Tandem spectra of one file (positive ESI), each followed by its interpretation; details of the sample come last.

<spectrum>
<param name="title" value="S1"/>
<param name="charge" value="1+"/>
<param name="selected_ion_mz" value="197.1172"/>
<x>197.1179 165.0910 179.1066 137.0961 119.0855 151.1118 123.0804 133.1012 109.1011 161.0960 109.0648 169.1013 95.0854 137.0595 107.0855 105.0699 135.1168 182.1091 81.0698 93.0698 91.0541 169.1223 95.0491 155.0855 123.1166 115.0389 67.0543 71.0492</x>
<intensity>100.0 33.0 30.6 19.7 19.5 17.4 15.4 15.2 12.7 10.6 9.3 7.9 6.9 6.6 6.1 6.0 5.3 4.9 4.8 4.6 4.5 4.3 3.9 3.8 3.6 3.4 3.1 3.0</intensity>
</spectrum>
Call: The ion is C11H17O3+. Estimated probability 1.00. Observed at 449 s.

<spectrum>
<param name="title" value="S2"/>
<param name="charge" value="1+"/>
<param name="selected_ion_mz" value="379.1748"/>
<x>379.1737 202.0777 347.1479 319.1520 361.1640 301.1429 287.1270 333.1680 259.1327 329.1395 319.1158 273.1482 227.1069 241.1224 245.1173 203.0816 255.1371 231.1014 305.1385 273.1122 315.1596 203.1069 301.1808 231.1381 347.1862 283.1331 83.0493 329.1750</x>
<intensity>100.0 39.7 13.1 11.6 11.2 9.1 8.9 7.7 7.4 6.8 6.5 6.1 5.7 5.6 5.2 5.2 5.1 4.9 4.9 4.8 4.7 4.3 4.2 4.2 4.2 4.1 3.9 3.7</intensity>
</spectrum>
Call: Ion C20H27O7+, likely [M+H]+ of C20H26O7; structure open. Estimated probability 0.86. Observed at 449 s.

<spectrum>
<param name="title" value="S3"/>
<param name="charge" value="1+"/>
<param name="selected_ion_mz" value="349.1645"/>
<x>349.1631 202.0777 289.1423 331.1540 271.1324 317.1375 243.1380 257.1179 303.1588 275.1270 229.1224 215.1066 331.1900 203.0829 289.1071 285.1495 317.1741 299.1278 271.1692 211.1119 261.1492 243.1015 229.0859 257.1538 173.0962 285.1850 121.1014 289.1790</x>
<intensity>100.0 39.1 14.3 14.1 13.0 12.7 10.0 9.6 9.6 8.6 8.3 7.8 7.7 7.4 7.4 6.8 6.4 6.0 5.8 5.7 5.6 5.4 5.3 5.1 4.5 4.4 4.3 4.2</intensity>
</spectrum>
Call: The ion is C19H25O6+. Estimated probability 1.00. Observed at 447 s.

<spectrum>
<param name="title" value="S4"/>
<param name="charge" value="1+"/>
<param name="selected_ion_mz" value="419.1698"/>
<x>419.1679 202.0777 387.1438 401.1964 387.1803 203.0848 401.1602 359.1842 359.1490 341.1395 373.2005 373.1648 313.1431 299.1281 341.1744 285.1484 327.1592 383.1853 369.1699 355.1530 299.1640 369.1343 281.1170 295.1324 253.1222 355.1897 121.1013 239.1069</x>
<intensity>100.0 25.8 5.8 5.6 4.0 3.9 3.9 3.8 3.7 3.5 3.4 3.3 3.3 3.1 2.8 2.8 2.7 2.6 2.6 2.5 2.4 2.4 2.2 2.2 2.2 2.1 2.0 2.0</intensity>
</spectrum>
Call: Best ion formula, uncertain: C22H27O8+. Estimated probability 0.72. Observed at 448 s.

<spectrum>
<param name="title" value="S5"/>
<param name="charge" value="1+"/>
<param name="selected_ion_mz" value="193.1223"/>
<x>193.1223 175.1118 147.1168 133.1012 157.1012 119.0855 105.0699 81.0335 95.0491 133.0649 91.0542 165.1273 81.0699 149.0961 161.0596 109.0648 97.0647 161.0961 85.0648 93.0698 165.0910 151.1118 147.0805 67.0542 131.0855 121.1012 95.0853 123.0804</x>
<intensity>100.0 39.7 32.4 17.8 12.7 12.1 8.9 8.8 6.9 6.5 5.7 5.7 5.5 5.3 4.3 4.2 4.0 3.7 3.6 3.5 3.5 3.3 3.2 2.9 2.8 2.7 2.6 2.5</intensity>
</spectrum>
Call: The ion is C12H17O2+. Estimated probability 1.00. Observed at 449 s.

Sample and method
Listed for the study as a whole: Synechococcus, environmental samples
Acquired on: Orbitrap Exploris 480
Study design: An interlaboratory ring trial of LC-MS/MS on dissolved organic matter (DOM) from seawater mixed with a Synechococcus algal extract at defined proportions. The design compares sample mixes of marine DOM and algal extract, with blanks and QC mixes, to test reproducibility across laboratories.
Run details: method: Pos mode, MS2, Orbitrap Exploris 480, C18; material: DOM extract with medium algal extract (15 ug)
Study: DOM Interlab Ring Trial LCMS - Lab 26
